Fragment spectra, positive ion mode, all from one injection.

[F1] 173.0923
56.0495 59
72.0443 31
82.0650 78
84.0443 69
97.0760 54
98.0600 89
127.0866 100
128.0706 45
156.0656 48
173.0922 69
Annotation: The ion is C7H13N2O3+. RT = 51 s.
Annotated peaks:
  56.0495 C3H6N+ (C4H7NO3 lost)
  72.0443 C3H6NO+ (C4H7NO2 lost)
  82.0650 C5H8N+ (C2H5NO3 lost)
  84.0443 C4H6NO+ (C3H7NO2 lost)
  97.0760 C5H9N2+ (C2H4O3 lost)
  98.0600 C5H8NO+ (C2H5NO2 lost)
  127.0866 C6H11N2O+ (CH2O2 lost)
  128.0706 C6H10NO2+ (CH3NO lost)
  156.0656 C7H10NO3+ (NH3 lost)
  173.0922 C7H13N2O3+ (precursor)

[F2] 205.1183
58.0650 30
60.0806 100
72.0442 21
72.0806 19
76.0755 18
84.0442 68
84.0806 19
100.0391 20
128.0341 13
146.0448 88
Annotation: The ion is C8H17N2O4+. RT = 51 s.
Annotated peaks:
  58.0650 C3H8N+ (C5H9NO4 lost)
  60.0806 C3H10N+ (C5H7NO4 lost)
  72.0442 C3H6NO+ (C5H11NO3 lost)
  72.0806 C4H10N+ (C4H7NO4 lost)
  76.0755 C3H10NO+ (C5H7NO3 lost)
  84.0442 C4H6NO+ (C4H11NO3 lost)
  84.0806 C5H10N+ (C3H7NO4 lost)
  100.0391 C4H6NO2+ (C4H11NO2 lost)
  128.0341 C5H6NO3+ (C3H11NO lost)
  146.0448 C5H8NO4+ (C3H9N lost)

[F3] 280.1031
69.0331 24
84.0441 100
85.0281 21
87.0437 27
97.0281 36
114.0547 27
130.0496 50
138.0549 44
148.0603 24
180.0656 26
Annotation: Ion C10H18NO8+, likely [M+H]+ of C10H17NO8; structure open. Class: Carboxylic acids and derivatives. RT = 51 s.
Annotated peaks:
  69.0331 C4H5O+
  84.0441 C4H6NO+ (C6H12O7 lost)
  85.0281 C4H5O2+ (C6H13NO6 lost)
  87.0437 C4H7O2+ (C6H11NO6 lost)
  97.0281 C5H5O2+ (C5H13NO6 lost)
  114.0547 C5H8NO2+ (C5H10O6 lost)
  130.0496 C5H8NO3+ (C5H10O5 lost)
  138.0549 C7H8NO2+ (C3H10O6 lost)
  148.0603 C5H10NO4+ (C5H8O4 lost)
  180.0656 C9H10NO3+ (CH8O5 lost)

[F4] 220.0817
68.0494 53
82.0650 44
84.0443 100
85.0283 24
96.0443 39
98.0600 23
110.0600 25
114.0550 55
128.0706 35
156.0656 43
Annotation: Ion C8H14NO6+, likely [M+H]+ of C8H13NO6; structure open. Class: Carboxylic acids and derivatives. RT = 51 s.
Annotated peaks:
  68.0494 C4H6N+ (C4H8O6 lost)
  82.0650 C5H8N+ (C3H6O6 lost)
  84.0443 C4H6NO+ (C4H8O5 lost)
  85.0283 C4H5O2+ (C4H9NO4 lost)
  96.0443 C5H6NO+ (C3H8O5 lost)
  98.0600 C5H8NO+ (C3H6O5 lost)
  110.0600 C6H8NO+ (C2H6O5 lost)
  114.0550 C5H8NO2+ (C3H6O4 lost)
  128.0706 C6H10NO2+ (C2H4O4 lost)
  156.0656 C7H10NO3+ (CH2O2 + H2O lost)
Chance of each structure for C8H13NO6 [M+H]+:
  2-[(2-methoxyacetyl)amino]pentanedioic acid, COCC(=O)NC(CCC(=O)O)C(=O)O (0.37)
  none of these (0.63)

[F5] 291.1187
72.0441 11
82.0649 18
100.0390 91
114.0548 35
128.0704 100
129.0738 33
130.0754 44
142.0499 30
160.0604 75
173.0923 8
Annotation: Ion C11H19N2O7+, likely [M+H]+ of C11H18N2O7; structure open. Class: Carboxylic acids and derivatives. RT = 52 s.
Annotated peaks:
  72.0441 C3H6NO+
  82.0649 C5H8N+
  100.0390 C4H6NO2+ (C7H13NO5 lost)
  114.0548 C5H8NO2+ (C6H11NO5 lost)
  128.0704 C6H10NO2+ (C5H9NO5 lost)
  142.0499 C6H8NO3+ (C5H11NO4 lost)
  160.0604 C6H10NO4+ (C5H9NO3 lost)
  173.0923 C7H13N2O3+ (C4H6O4 lost)

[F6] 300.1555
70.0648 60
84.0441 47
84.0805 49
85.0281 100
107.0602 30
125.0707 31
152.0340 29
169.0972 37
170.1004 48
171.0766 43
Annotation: Ion formula probably C13H22N3O5+. Another ion of the same compound would help confirm this. RT = 52 s.
Annotated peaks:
  70.0648 C4H8N+
  84.0441 C4H6NO+
  84.0805 C5H10N+
  85.0281 C4H5O2+
  107.0602 C6H7N2+ (C7H15NO5 lost)
  125.0707 C6H9N2O+ (C7H13NO4 lost)
  152.0340 C7H6NO3+ (C6H16N2O2 lost)
  169.0972 C8H13N2O2+ (C5H9NO3 lost)
  171.0766 C7H11N2O3+ (C6H11NO2 lost)

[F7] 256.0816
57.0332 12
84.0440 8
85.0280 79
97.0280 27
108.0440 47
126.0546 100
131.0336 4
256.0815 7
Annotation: The ion is C11H14NO6+. RT = 53 s.
Annotated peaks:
  57.0332 C3H5O+ (C8H9NO5 lost)
  84.0440 C4H6NO+ (C7H8O5 lost)
  85.0280 C4H5O2+ (C7H9NO4 lost)
  97.0280 C5H5O2+ (C6H9NO4 lost)
  108.0440 C6H6NO+ (C5H8O5 lost)
  126.0546 C6H8NO2+ (C5H6O4 lost)
  131.0336 C5H7O4+ (C6H7NO2 lost)
  256.0815 C11H14NO6+ (precursor)

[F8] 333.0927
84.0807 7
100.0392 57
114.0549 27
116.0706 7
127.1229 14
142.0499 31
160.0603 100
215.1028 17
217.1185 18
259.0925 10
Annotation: Ion C12H17N2O9+, likely [M+H]+ of C12H16N2O9; structure open. RT = 53 s.
Annotated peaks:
  84.0807 C5H10N+
  100.0392 C4H6NO2+
  114.0549 C5H8NO2+
  116.0706 C5H10NO2+
  142.0499 C6H8NO3+ (C6H9NO6 lost)
  160.0603 C6H10NO4+ (C6H7NO5 lost)
  215.1028 C9H15N2O4+ (C3H2O5 lost)
  217.1185 C9H17N2O4+ (C3O5 lost)
  259.0925 C10H15N2O6+ (C2H2O3 lost)
Chance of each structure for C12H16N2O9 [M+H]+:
  O=C(O)CC(C(=O)O)N1CCN(C(CC(=O)O)C(=O)O)C(=O)C1 (in silico) (0.20)
  none of these (0.80)

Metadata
Sample origin: Amycolatopsis japonicum
MS platform: Orbitrap ID-X
Preparation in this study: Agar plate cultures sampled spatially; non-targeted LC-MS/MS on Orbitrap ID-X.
Sample metadata: setting: agar plate
Study: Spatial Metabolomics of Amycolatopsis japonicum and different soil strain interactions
